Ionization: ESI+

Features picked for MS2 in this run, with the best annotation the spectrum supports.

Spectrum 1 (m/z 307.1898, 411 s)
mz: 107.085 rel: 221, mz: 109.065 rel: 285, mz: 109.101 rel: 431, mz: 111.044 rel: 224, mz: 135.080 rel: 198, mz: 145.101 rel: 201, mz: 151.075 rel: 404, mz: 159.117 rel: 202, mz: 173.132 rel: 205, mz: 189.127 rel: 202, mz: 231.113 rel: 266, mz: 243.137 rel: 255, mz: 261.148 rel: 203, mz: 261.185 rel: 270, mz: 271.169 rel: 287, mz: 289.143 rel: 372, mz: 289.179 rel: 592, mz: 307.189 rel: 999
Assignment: The ion is C18H27O4+.
Assigned peaks: 107.085 = C8H11+; 109.065 = C7H9O+ (C11H18O3 lost); 109.101 = C8H13+ (C10H14O4 lost); 111.044 = C6H7O2+ (C12H20O2 lost); 151.075 = C9H11O2+ (C9H16O2 lost); 173.132 = C13H17+ (C5H10O4 lost); 189.127 = C13H17O+ (C5H10O3 lost); 243.137 = C16H19O2+ (C2H8O2 lost); 261.148 = C16H21O3+ (C2H6O lost); 261.185 = C17H25O2+ (CH2O2 lost); 271.169 = C18H23O2+ (2 H2O lost); 289.179 = C18H25O3+ (H2O lost); 307.189 = C18H27O4+ (precursor)

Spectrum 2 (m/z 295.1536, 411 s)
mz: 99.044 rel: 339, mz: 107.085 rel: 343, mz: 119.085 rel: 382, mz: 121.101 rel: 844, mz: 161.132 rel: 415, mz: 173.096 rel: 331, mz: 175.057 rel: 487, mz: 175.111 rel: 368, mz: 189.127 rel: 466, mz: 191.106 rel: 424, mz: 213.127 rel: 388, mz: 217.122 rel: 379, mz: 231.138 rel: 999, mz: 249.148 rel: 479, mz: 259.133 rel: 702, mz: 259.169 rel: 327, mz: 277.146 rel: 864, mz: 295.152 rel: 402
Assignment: Ion C16H23O5+, likely [M+H]+ of C16H22O5; structure open.
Assigned peaks: 99.044 = C5H7O2+ (C11H16O3 lost); 107.085 = C8H11+ (C8H12O5 lost); 119.085 = C9H11+ (C7H12O5 lost); 161.132 = C12H17+ (C4H6O5 lost); 173.096 = C12H13O+ (C4H10O4 lost); 175.111 = C12H15O+ (C4H8O4 lost); 189.127 = C13H17O+ (C3H6O4 lost); 191.106 = C12H15O2+ (C4H8O3 lost); 213.127 = C15H17O+ (CH6O4 lost); 217.122 = C14H17O2+ (C2H6O3 lost); 231.138 = C15H19O2+ (CH2O2 + H2O lost); 249.148 = C15H21O3+ (CH2O2 lost); 259.133 = C16H19O3+ (2 H2O lost); 295.152 = C16H23O5+ (precursor)

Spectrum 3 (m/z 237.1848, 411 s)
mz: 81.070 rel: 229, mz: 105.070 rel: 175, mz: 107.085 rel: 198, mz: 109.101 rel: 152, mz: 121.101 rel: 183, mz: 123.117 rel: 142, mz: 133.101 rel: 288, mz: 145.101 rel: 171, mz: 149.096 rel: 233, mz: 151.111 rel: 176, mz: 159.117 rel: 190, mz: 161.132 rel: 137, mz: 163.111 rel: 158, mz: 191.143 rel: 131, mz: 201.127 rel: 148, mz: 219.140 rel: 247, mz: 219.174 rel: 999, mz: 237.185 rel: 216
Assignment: Ion C15H25O2+, likely [M+H]+ of C15H24O2; structure open.
Assigned peaks: 81.070 = C6H9+ (C9H16O2 lost); 105.070 = C8H9+ (C7H16O2 lost); 107.085 = C8H11+ (C7H14O2 lost); 109.101 = C8H13+ (C7H12O2 lost); 123.117 = C9H15+ (C6H10O2 lost); 149.096 = C10H13O+ (C5H12O lost); 151.111 = C10H15O+ (C5H10O lost); 161.132 = C12H17+ (C3H8O2 lost); 163.111 = C11H15O+ (C4H10O lost); 191.143 = C13H19O+ (C2H6O lost); 219.174 = C15H23O+ (H2O lost); 237.185 = C15H25O2+ (precursor)

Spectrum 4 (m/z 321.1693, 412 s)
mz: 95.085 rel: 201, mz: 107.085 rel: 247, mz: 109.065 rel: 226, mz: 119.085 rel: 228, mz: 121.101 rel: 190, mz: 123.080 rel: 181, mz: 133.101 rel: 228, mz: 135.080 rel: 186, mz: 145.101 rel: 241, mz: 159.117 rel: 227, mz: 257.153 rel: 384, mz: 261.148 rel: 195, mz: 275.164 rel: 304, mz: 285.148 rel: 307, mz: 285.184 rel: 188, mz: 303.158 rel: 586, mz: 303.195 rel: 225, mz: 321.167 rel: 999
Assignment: The ion is C18H25O5+.
Assigned peaks: 95.085 = C7H11+; 107.085 = C8H11+; 109.065 = C7H9O+; 119.085 = C9H11+; 257.153 = C17H21O2+ (CH2O2 + H2O lost); 261.148 = C16H21O3+ (C2H4O2 lost); 275.164 = C17H23O3+ (CH2O2 lost); 285.148 = C18H21O3+ (2 H2O lost); 303.158 = C18H23O4+ (H2O lost); 321.167 = C18H25O5+ (precursor)

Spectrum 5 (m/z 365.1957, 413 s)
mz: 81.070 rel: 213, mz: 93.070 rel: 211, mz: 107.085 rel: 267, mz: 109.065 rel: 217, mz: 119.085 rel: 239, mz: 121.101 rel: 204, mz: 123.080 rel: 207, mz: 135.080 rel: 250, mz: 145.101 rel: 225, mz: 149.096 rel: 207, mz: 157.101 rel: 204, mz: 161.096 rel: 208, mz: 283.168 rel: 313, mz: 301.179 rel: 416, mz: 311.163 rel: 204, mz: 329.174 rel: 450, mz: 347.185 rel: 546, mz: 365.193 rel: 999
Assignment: The ion is C20H29O6+.
Assigned peaks: 81.070 = C6H9+; 93.070 = C7H9+; 107.085 = C8H11+; 109.065 = C7H9O+; 119.085 = C9H11+; 149.096 = C10H13O+; 157.101 = C12H13+; 161.096 = C11H13O+; 283.168 = C19H23O2+ (CH6O4 lost); 301.179 = C19H25O3+ (CH2O2 + H2O lost); 311.163 = C20H23O3+ (3 H2O lost); 329.174 = C20H25O4+ (2 H2O lost); 347.185 = C20H27O5+ (H2O lost); 365.193 = C20H29O6+ (precursor)

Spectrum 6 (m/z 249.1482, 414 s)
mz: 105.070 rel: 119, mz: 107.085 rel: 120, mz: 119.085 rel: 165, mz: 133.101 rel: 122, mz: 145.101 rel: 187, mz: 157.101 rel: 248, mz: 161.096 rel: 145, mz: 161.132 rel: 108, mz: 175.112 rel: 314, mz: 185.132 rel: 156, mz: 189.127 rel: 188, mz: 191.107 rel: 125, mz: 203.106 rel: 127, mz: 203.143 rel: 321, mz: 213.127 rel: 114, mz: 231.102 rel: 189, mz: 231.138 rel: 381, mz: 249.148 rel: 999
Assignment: The ion is C15H21O3+. Class: Prenol lipids.
Assigned peaks: 105.070 = C8H9+ (C7H12O3 lost); 107.085 = C8H11+ (C7H10O3 lost); 119.085 = C9H11+ (C6H10O3 lost); 157.101 = C12H13+ (C3H8O3 lost); 161.096 = C11H13O+ (C4H8O2 lost); 161.132 = C12H17+ (C3H4O3 lost); 175.112 = C12H15O+ (C3H6O2 lost); 185.132 = C14H17+ (CH2O2 + H2O lost); 189.127 = C13H17O+ (C2H4O2 lost); 191.107 = C12H15O2+ (C3H6O lost); 203.106 = C13H15O2+ (C2H6O lost); 203.143 = C14H19O+ (CH2O2 lost); 213.127 = C15H17O+ (2 H2O lost); 231.138 = C15H19O2+ (H2O lost); 249.148 = C15H21O3+ (precursor)

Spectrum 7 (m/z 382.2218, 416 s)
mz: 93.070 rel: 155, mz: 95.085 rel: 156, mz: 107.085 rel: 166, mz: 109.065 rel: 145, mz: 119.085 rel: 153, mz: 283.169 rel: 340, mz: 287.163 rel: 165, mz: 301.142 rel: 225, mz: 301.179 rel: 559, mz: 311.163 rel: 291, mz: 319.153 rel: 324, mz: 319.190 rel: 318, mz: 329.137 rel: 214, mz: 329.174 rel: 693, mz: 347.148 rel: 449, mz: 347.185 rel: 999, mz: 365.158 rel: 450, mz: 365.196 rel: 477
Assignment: Ion C20H32NO6+, likely [M+NH4]+ of C20H28O6; structure open.
Assigned peaks: 93.070 = C7H9+; 95.085 = C7H11+; 107.085 = C8H11+; 109.065 = C7H9O+; 119.085 = C9H11+; 283.169 = C19H23O2+ (CH9NO4 lost); 287.163 = C18H23O3+ (C2H9NO3 lost); 301.142 = C18H21O4+ (C2H11NO2 lost); 301.179 = C19H25O3+ (CH7NO3 lost); 311.163 = C20H23O3+ (H9NO3 lost); 319.153 = C18H23O5+ (C2H9NO lost); 319.190 = C19H27O4+ (CH5NO2 lost); 329.174 = C20H25O4+ (2 H2O + NH3 lost); 347.185 = C20H27O5+ (H2O + NH3 lost); 365.196 = C20H29O6+ (NH3 lost)

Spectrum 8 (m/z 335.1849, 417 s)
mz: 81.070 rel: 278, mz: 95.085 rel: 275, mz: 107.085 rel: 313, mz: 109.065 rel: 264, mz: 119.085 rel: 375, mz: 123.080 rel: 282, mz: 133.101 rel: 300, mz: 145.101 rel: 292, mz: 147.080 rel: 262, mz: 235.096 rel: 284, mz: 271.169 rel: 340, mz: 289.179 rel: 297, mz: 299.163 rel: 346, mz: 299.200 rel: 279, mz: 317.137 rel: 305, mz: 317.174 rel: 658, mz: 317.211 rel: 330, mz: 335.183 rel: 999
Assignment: The ion is C19H27O5+.
Assigned peaks: 81.070 = C6H9+; 95.085 = C7H11+; 107.085 = C8H11+; 109.065 = C7H9O+; 119.085 = C9H11+; 147.080 = C10H11O+ (C9H16O4 lost); 235.096 = C13H15O4+ (C6H12O lost); 271.169 = C18H23O2+ (CH2O2 + H2O lost); 289.179 = C18H25O3+ (CH2O2 lost); 299.163 = C19H23O3+ (2 H2O lost); 317.174 = C19H25O4+ (H2O lost); 335.183 = C19H27O5+ (precursor)

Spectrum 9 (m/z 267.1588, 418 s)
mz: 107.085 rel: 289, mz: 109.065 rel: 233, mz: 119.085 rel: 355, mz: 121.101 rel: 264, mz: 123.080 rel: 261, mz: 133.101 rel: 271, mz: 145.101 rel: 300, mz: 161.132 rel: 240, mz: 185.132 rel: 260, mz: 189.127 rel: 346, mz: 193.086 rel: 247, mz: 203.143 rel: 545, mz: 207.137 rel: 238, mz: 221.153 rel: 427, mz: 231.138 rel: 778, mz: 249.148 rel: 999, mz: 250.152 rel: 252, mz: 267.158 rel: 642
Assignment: Ion C15H23O4+, likely [M+H]+ of C15H22O4; structure open. Class: Prenol lipids.
Assigned peaks: 107.085 = C8H11+ (C7H12O4 lost); 109.065 = C7H9O+ (C8H14O3 lost); 119.085 = C9H11+ (C6H12O4 lost); 161.132 = C12H17+ (C3H6O4 lost); 185.132 = C14H17+ (CH6O4 lost); 189.127 = C13H17O+ (C2H6O3 lost); 193.086 = C11H13O3+ (C4H10O lost); 203.143 = C14H19O+ (CH2O2 + H2O lost); 207.137 = C13H19O2+ (C2H4O2 lost); 221.153 = C14H21O2+ (CH2O2 lost); 231.138 = C15H19O2+ (2 H2O lost); 249.148 = C15H21O3+ (H2O lost); 267.158 = C15H23O4+ (precursor)

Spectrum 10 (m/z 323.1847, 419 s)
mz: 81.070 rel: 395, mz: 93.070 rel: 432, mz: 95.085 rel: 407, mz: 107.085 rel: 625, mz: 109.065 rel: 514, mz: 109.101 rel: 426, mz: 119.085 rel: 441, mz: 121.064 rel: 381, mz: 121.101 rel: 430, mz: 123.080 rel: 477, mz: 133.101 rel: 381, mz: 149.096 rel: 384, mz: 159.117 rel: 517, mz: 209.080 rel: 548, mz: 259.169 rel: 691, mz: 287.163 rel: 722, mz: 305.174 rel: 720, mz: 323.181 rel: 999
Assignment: No annotation.

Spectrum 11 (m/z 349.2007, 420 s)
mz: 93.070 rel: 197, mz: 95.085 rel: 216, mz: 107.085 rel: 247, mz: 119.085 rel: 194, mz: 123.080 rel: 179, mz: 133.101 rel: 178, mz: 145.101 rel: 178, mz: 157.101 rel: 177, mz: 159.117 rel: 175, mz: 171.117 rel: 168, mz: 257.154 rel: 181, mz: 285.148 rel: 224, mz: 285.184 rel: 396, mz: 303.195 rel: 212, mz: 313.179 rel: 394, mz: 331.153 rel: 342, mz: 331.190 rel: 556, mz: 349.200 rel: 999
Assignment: The ion is C20H29O5+.
Assigned peaks: 93.070 = C7H9+; 95.085 = C7H11+; 107.085 = C8H11+; 119.085 = C9H11+; 157.101 = C12H13+ (C8H16O5 lost); 171.117 = C13H15+ (C7H14O5 lost); 257.154 = C17H21O2+ (C3H8O3 lost); 285.148 = C18H21O3+ (C2H8O2 lost); 285.184 = C19H25O2+ (CH2O2 + H2O lost); 303.195 = C19H27O3+ (CH2O2 lost); 313.179 = C20H25O3+ (2 H2O lost); 331.190 = C20H27O4+ (H2O lost); 349.200 = C20H29O5+ (precursor)

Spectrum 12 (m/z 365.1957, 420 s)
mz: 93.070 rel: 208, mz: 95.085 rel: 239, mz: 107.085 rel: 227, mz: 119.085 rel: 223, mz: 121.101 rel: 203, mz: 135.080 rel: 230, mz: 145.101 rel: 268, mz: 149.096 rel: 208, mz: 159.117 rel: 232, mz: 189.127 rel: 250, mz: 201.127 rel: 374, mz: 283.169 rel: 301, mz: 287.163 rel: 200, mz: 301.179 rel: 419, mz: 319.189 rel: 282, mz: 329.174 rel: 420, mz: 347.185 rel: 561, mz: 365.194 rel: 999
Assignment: The ion is C20H29O6+.
Assigned peaks: 93.070 = C7H9+; 95.085 = C7H11+; 107.085 = C8H11+; 119.085 = C9H11+; 149.096 = C10H13O+; 189.127 = C13H17O+ (C7H12O5 lost); 201.127 = C14H17O+ (C6H12O5 lost); 283.169 = C19H23O2+ (CH6O4 lost); 287.163 = C18H23O3+ (C2H6O3 lost); 301.179 = C19H25O3+ (CH2O2 + H2O lost); 319.189 = C19H27O4+ (CH2O2 lost); 329.174 = C20H25O4+ (2 H2O lost); 347.185 = C20H27O5+ (H2O lost); 365.194 = C20H29O6+ (precursor)

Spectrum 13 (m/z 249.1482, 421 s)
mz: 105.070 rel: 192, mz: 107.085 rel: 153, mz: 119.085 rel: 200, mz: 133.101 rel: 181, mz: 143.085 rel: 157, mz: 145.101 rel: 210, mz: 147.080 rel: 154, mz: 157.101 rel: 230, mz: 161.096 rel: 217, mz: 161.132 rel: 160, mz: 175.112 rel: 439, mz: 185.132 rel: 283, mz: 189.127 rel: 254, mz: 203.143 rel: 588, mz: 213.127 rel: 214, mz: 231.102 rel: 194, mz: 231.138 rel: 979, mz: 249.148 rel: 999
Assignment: The ion is C15H21O3+. Class: Prenol lipids.
Assigned peaks: 105.070 = C8H9+ (C7H12O3 lost); 107.085 = C8H11+ (C7H10O3 lost); 119.085 = C9H11+ (C6H10O3 lost); 143.085 = C11H11+ (C4H10O3 lost); 147.080 = C10H11O+ (C5H10O2 lost); 157.101 = C12H13+ (C3H8O3 lost); 161.096 = C11H13O+ (C4H8O2 lost); 161.132 = C12H17+ (C3H4O3 lost); 175.112 = C12H15O+ (C3H6O2 lost); 185.132 = C14H17+ (CH2O2 + H2O lost); 189.127 = C13H17O+ (C2H4O2 lost); 203.143 = C14H19O+ (CH2O2 lost); 213.127 = C15H17O+ (2 H2O lost); 231.138 = C15H19O2+ (H2O lost); 249.148 = C15H21O3+ (precursor)

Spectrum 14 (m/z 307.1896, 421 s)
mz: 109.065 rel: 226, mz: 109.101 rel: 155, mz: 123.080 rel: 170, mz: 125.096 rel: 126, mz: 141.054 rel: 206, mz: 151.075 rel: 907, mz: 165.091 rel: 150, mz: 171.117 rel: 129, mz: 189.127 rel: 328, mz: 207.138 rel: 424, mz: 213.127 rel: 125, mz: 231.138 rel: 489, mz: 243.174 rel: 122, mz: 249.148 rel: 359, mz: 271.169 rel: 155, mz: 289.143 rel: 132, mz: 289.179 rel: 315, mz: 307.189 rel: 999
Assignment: The ion is C18H27O4+.
Assigned peaks: 109.065 = C7H9O+ (C11H18O3 lost); 109.101 = C8H13+ (C10H14O4 lost); 125.096 = C8H13O+ (C10H14O3 lost); 141.054 = C7H9O3+ (C11H18O lost); 151.075 = C9H11O2+ (C9H16O2 lost); 165.091 = C10H13O2+ (C8H14O2 lost); 171.117 = C13H15+ (C5H12O4 lost); 189.127 = C13H17O+ (C5H10O3 lost); 207.138 = C13H19O2+ (C5H8O2 lost); 213.127 = C15H17O+ (C3H10O3 lost); 231.138 = C15H19O2+ (C3H8O2 lost); 243.174 = C17H23O+ (CH2O2 + H2O lost); 249.148 = C15H21O3+ (C3H6O lost); 271.169 = C18H23O2+ (2 H2O lost); 289.179 = C18H25O3+ (H2O lost); 307.189 = C18H27O4+ (precursor)

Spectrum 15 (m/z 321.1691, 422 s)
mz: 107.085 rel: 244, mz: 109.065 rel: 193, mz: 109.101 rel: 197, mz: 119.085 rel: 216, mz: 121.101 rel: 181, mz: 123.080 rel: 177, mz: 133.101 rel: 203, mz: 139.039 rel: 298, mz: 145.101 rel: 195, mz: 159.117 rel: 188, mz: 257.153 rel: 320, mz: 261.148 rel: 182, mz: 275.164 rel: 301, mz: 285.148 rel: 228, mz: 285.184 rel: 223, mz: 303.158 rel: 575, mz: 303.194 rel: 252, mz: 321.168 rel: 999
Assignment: Ion C18H25O5+, likely [M+H]+ of C18H24O5; structure open.
Assigned peaks: 107.085 = C8H11+; 109.065 = C7H9O+; 109.101 = C8H13+; 119.085 = C9H11+; 139.039 = C7H7O3+ (C11H18O2 lost); 257.153 = C17H21O2+ (CH2O2 + H2O lost); 261.148 = C16H21O3+ (C2H4O2 lost); 275.164 = C17H23O3+ (CH2O2 lost); 285.148 = C18H21O3+ (2 H2O lost); 303.158 = C18H23O4+ (H2O lost); 321.168 = C18H25O5+ (precursor)

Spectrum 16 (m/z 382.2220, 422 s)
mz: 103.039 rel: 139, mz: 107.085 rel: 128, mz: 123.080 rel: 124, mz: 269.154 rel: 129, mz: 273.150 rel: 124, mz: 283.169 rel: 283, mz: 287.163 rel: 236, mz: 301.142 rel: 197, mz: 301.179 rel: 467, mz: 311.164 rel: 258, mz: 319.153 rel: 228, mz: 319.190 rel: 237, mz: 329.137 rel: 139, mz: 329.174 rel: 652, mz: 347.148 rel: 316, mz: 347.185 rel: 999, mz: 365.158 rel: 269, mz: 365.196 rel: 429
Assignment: Ion C20H32NO6+, likely [M+NH4]+ of C20H28O6; structure open.
Assigned peaks: 103.039 = C4H7O3+; 107.085 = C8H11+; 269.154 = C18H21O2+ (C2H11NO4 lost); 283.169 = C19H23O2+ (CH9NO4 lost); 287.163 = C18H23O3+ (C2H9NO3 lost); 301.142 = C18H21O4+ (C2H11NO2 lost); 301.179 = C19H25O3+ (CH7NO3 lost); 311.164 = C20H23O3+ (H9NO3 lost); 319.153 = C18H23O5+ (C2H9NO lost); 319.190 = C19H27O4+ (CH5NO2 lost); 329.174 = C20H25O4+ (2 H2O + NH3 lost); 347.185 = C20H27O5+ (H2O + NH3 lost); 365.196 = C20H29O6+ (NH3 lost)

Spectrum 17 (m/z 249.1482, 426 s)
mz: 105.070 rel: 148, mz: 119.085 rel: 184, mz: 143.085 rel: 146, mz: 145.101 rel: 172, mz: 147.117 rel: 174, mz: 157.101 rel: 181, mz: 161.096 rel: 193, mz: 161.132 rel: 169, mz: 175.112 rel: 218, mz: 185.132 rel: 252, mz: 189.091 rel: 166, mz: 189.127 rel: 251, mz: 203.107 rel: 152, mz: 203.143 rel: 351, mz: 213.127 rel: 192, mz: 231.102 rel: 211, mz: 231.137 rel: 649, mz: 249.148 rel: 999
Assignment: The ion is C15H21O3+. Class: Prenol lipids.
Assigned peaks: 105.070 = C8H9+ (C7H12O3 lost); 119.085 = C9H11+ (C6H10O3 lost); 143.085 = C11H11+ (C4H10O3 lost); 147.117 = C11H15+ (C4H6O3 lost); 157.101 = C12H13+ (C3H8O3 lost); 161.096 = C11H13O+ (C4H8O2 lost); 161.132 = C12H17+ (C3H4O3 lost); 175.112 = C12H15O+ (C3H6O2 lost); 185.132 = C14H17+ (CH2O2 + H2O lost); 189.091 = C12H13O2+ (C3H8O lost); 189.127 = C13H17O+ (C2H4O2 lost); 203.107 = C13H15O2+ (C2H6O lost); 203.143 = C14H19O+ (CH2O2 lost); 213.127 = C15H17O+ (2 H2O lost); 231.137 = C15H19O2+ (H2O lost); 249.148 = C15H21O3+ (precursor)

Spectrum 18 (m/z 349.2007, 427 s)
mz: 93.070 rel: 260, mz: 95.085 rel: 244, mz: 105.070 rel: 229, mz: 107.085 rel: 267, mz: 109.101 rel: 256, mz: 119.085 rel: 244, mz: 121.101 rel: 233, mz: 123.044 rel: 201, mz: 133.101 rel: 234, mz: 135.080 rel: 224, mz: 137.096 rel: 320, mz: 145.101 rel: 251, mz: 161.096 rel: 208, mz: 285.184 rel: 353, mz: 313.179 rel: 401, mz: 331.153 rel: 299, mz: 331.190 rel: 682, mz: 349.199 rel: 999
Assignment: The ion is C20H29O5+.
Assigned peaks: 93.070 = C7H9+; 95.085 = C7H11+; 105.070 = C8H9+; 107.085 = C8H11+; 109.101 = C8H13+; 119.085 = C9H11+; 123.044 = C7H7O2+; 137.096 = C9H13O+; 161.096 = C11H13O+ (C9H16O4 lost); 285.184 = C19H25O2+ (CH2O2 + H2O lost); 313.179 = C20H25O3+ (2 H2O lost); 331.190 = C20H27O4+ (H2O lost); 349.199 = C20H29O5+ (precursor)

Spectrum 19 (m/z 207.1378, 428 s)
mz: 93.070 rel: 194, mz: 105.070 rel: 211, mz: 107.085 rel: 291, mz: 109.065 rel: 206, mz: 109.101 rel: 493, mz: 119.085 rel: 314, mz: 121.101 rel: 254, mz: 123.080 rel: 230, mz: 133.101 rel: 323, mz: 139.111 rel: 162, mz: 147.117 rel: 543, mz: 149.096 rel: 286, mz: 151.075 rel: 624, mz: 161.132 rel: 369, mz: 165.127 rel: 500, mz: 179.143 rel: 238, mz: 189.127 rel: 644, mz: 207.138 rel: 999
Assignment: The ion is C13H19O2+.
Assigned peaks: 93.070 = C7H9+ (C6H10O2 lost); 105.070 = C8H9+ (C5H10O2 lost); 107.085 = C8H11+ (C5H8O2 lost); 109.065 = C7H9O+ (C6H10O lost); 109.101 = C8H13+ (C5H6O2 lost); 119.085 = C9H11+ (C4H8O2 lost); 139.111 = C9H15O+ (C4H4O lost); 147.117 = C11H15+ (C2H4O2 lost); 149.096 = C10H13O+ (C3H6O lost); 151.075 = C9H11O2+ (C4H8 lost); 161.132 = C12H17+ (CH2O2 lost); 165.127 = C11H17O+ (C2H2O lost); 179.143 = C12H19O+ (CO lost); 189.127 = C13H17O+ (H2O lost); 207.138 = C13H19O2+ (precursor)

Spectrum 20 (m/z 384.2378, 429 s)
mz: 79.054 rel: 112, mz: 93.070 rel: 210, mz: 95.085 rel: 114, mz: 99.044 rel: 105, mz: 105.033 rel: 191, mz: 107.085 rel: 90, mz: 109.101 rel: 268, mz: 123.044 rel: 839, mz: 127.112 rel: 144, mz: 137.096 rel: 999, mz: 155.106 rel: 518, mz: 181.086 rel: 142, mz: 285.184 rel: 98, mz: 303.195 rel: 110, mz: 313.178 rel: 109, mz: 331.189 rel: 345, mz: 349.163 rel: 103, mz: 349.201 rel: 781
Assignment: Ion C20H34NO6+, likely [M+NH4]+ of C20H30O6; structure open.
Assigned peaks: 79.054 = C6H7+; 93.070 = C7H9+; 95.085 = C7H11+; 99.044 = C5H7O2+; 105.033 = C7H5O+; 107.085 = C8H11+; 109.101 = C8H13+; 123.044 = C7H7O2+; 127.112 = C8H15O+; 137.096 = C9H13O+; 155.106 = C9H15O2+; 181.086 = C10H13O3+; 285.184 = C19H25O2+ (CH9NO4 lost); 303.195 = C19H27O3+ (CH7NO3 lost); 313.178 = C20H25O3+ (H9NO3 lost); 331.189 = C20H27O4+ (2 H2O + NH3 lost); 349.201 = C20H29O5+ (H2O + NH3 lost)
